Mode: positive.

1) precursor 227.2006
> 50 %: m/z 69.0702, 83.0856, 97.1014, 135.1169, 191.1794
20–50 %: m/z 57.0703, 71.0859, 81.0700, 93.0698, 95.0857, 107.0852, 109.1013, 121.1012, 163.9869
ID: Ion formula C14H27O2+; adduct and structure open. Estimated probability 1.00. Elutes at 7.8 min.
Peak assignments: 191.1794: C14H23+ (2 H2O lost); 121.1012: C9H13+ (C5H14O2 lost); 109.1013: C8H13+ (C6H14O2 lost); 107.0852: C8H11+ (C6H16O2 lost); 97.1014: C7H13+ (C7H14O2 lost); 95.0857: C7H11+ (C7H16O2 lost); 93.0698: C7H9+ (C7H18O2 lost); 83.0856: C6H11+ (C8H16O2 lost); 81.0700: C6H9+ (C8H18O2 lost); 71.0859: C5H11+ (C9H16O2 lost); 69.0702: C5H9+ (C9H18O2 lost); 57.0703: C4H9+ (C10H18O2 lost)

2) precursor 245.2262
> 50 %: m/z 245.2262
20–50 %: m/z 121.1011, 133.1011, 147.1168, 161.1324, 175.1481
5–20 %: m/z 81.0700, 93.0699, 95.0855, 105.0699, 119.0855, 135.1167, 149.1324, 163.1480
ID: Level 4: C18H29+. Elutes at 7.8 min.
Peak assignments: 245.2262: precursor; 175.1481: C13H19+ (C5H10 lost); 163.1480: C12H19+ (C6H10 lost); 161.1324: C12H17+ (C6H12 lost); 149.1324: C11H17+ (C7H12 lost); 147.1168: C11H15+ (C7H14 lost); 135.1167: C10H15+ (C8H14 lost); 133.1011: C10H13+ (C8H16 lost); 121.1011: C9H13+ (C9H16 lost); 119.0855: C9H11+ (C9H18 lost); 105.0699: C8H9+ (C10H20 lost); 95.0855: C7H11+ (C11H18 lost); 93.0699: C7H9+ (C11H20 lost); 81.0700: C6H9+ (C12H20 lost)

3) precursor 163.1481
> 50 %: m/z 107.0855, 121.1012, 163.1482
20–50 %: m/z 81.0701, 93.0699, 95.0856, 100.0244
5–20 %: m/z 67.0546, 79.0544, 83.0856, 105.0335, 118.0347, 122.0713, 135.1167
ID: Ion formula C12H19+; adduct and structure open. Estimated probability 0.99. Elutes at 7.9 min.
Peak assignments: 163.1482: precursor; 135.1167: C10H15+ (C2H4 lost); 121.1012: C9H13+ (C3H6 lost); 107.0855: C8H11+ (C4H8 lost); 95.0856: C7H11+ (C5H8 lost); 93.0699: C7H9+ (C5H10 lost); 83.0856: C6H11+ (C6H8 lost); 81.0701: C6H9+ (C6H10 lost); 79.0544: C6H7+ (C6H12 lost); 67.0546: C5H7+ (C7H12 lost)

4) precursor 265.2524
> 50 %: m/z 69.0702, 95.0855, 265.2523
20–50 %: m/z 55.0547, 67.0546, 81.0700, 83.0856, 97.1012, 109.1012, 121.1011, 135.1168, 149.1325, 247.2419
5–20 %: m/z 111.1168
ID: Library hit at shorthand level: FA 18:1 | C18H34O2 | [M+H-H2O]+. Compound class: fatty acid. Elutes at 7.8 min.
Peak assignments: 265.2523: precursor; 247.2419: C18H31+ (H2O lost); 149.1325: C11H17+ (C7H16O lost); 135.1168: C10H15+ (C8H18O lost); 121.1011: C9H13+ (C9H20O lost); 111.1168: C8H15+ (C10H18O lost); 109.1012: C8H13+ (C10H20O lost); 97.1012: C7H13+ (C11H20O lost); 95.0855: C7H11+ (C11H22O lost); 83.0856: C6H11+ (C12H22O lost); 81.0700: C6H9+ (C12H24O lost); 69.0702: C5H9+ (C13H24O lost); 67.0546: C5H7+ (C13H26O lost); 55.0547: C4H7+

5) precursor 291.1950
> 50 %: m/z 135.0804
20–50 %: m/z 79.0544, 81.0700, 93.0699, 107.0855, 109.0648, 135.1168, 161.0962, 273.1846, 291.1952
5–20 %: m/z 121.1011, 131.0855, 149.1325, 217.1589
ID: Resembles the [M+H-H2O]+ spectrum of FA 18:3;O (m/z 277.2162); the precursor differs by +O -H2. 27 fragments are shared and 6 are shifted. Ion formula C18H27O3+. Most simply CH2 oxidized to a carbonyl, position undetermined. The link is tentative. Elutes at 7.8 min.
Peak assignments: 291.1952: precursor; 273.1846: C18H25O2+ (H2O lost); 161.0962: C11H13O+ (C7H14O2 lost); 149.1325: C11H17+ (C7H10O3 lost); 135.1168: C10H15+ (C8H12O3 lost); 135.0804: C9H11O+ (C9H16O2 lost); 131.0855: C10H11+ (C8H16O3 lost); 121.1011: C9H13+ (C9H14O3 lost); 109.0648: C7H9O+ (C11H18O2 lost); 107.0855: C8H11+ (C10H16O3 lost); 93.0699: C7H9+ (C11H18O3 lost); 81.0700: C6H9+; 79.0544: C6H7+

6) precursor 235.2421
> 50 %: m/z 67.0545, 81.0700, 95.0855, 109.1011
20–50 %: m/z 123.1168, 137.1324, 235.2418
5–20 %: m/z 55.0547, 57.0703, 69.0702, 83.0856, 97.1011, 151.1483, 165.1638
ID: Ion formula C17H31+; adduct and structure open. Estimated probability 1.00. Elutes at 7.9 min.
Peak assignments: 235.2418: precursor; 165.1638: C12H21+ (C5H10 lost); 151.1483: C11H19+ (C6H12 lost); 137.1324: C10H17+ (C7H14 lost); 123.1168: C9H15+ (C8H16 lost); 109.1011: C8H13+ (C9H18 lost); 97.1011: C7H13+ (C10H18 lost); 95.0855: C7H11+ (C10H20 lost); 83.0856: C6H11+ (C11H20 lost); 81.0700: C6H9+ (C11H22 lost); 69.0702: C5H9+ (C12H22 lost); 67.0545: C5H7+ (C12H24 lost); 57.0703: C4H9+ (C13H22 lost); 55.0547: C4H7+ (C13H24 lost)
Structure candidates, most likely first: heptadeca-8,10-dien-7-ol, CCCCCCC=CC=CC(O)CCCCCC as [M+H-H2O]+: 0.14; heptadeca-9,11-dien-8-ol, CCCCCC=CC=CC(O)CCCCCCC as [M+H-H2O]+: 0.14; heptadeca-7,9-dien-6-ol, CCCCCCCC=CC=CC(O)CCCCC as [M+H-H2O]+: 0.13; 3Z,6Z,9Z-Heptadecatriene, CCC=CCC=CCC=CCCCCCCC as [M+H]+: 0.08; not listed: 0.51

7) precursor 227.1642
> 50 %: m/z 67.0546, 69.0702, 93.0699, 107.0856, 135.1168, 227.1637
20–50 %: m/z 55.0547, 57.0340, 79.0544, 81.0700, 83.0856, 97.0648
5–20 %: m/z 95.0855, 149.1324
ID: Ion formula C13H23O3+; adduct and structure open. Estimated probability 1.00. Elutes at 7.8 min.
Peak assignments: 227.1637: precursor; 149.1324: C11H17+ (C2H6O3 lost); 135.1168: C10H15+ (C3H8O3 lost); 107.0856: C8H11+ (C5H12O3 lost); 97.0648: C6H9O+ (C7H14O2 lost); 95.0855: C7H11+ (C6H12O3 lost); 93.0699: C7H9+ (C6H14O3 lost); 83.0856: C6H11+ (C7H12O3 lost); 81.0700: C6H9+ (C7H14O3 lost); 79.0544: C6H7+ (C7H16O3 lost); 69.0702: C5H9+ (C8H14O3 lost); 67.0546: C5H7+ (C8H16O3 lost); 57.0340: C3H5O+ (C10H18O2 lost); 55.0547: C4H7+ (C9H16O3 lost)

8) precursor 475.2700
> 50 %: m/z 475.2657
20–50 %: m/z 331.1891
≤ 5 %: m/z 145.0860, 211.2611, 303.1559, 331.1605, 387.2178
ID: Unassigned. Elutes at 7.8 min.

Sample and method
Source given for the study: food fermentation metagenome
Mass spectrometer: Q Exactive
Preparation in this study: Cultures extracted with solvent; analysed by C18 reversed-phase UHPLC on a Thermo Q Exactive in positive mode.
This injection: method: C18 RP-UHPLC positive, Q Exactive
Dataset: cheese cultures - Jan 2018
Repository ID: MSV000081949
